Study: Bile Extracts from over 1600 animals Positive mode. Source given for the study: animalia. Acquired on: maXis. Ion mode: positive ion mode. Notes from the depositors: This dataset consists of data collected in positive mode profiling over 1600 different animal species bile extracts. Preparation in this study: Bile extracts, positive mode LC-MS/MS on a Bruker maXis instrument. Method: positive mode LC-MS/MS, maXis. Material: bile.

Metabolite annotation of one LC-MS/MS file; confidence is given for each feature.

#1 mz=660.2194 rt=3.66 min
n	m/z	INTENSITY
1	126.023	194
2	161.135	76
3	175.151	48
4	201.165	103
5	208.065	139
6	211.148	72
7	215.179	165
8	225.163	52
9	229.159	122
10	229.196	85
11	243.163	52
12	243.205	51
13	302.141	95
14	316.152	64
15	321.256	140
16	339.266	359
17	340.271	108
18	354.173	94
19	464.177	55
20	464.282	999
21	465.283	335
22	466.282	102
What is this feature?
Ion C26H46NO12S3+, likely [M+H]+ of C26H45NO12S3; structure open. Confidence 0.88.
Structure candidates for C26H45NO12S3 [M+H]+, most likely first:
  CC(CCC(=O)NCCS(=O)(=O)O)C1CCC2C3CCC4CC(OS(=O)(=O)O)CCC4(C)C3CC(OS(=O)(=O)O)C12C (in silico) (0.13)
  not listed (0.87)
Peak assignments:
  466.282 = C22H44NO7S+
  339.266 = C24H35O+
  321.256 = C24H33+
  316.152 = C18H22NO4+
  229.159 = C16H21O+
  225.163 = C17H21+
  215.179 = C16H23+
  211.148 = C16H19+
  208.065 = C7H14NO4S+
  175.151 = C10H23S+
  161.135 = C9H21S+
  126.023 = C2H8NO3S+

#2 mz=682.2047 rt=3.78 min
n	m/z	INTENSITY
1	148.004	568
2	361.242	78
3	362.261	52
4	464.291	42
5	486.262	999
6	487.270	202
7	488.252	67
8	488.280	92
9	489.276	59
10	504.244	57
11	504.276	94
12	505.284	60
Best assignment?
Ion C26H45NNaO12S3+, likely [M+Na]+ of C26H45NO12S3; structure open. Confidence 0.82.
Peak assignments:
  505.284 = C25H45O8S+

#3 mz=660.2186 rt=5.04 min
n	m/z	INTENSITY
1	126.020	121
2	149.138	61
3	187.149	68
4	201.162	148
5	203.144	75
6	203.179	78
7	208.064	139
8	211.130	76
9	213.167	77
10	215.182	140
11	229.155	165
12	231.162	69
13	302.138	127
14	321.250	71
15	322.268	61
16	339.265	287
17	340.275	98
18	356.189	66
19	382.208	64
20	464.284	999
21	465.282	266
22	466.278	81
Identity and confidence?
Ion C26H46NO12S3+, likely [M+H]+ of C26H45NO12S3; structure open. Class: Steroids and steroid derivatives. Confidence 0.86.
Structure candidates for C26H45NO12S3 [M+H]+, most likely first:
  CC(CCC(=O)NCCS(=O)(=O)O)C1CCC2C3CCC4CC(OS(=O)(=O)O)CCC4(C)C3CC(OS(=O)(=O)O)C12C (in silico) (0.13)
  not listed (0.87)
Peak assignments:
  464.284 = C23H46NO4S2+
  339.265 = C24H35O+
  302.138 = C17H20NO4+
  215.182 = C13H27S+
  213.167 = C13H25S+
  208.064 = C7H14NO4S+
  203.179 = C15H23+
  201.162 = C15H21+
  187.149 = C14H19+

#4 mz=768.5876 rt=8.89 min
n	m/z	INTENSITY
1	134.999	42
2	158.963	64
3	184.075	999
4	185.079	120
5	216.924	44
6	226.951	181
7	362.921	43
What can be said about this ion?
[M+H]+ of PC O-36:4, C44H82NO7P (rule-based lipid annotation).
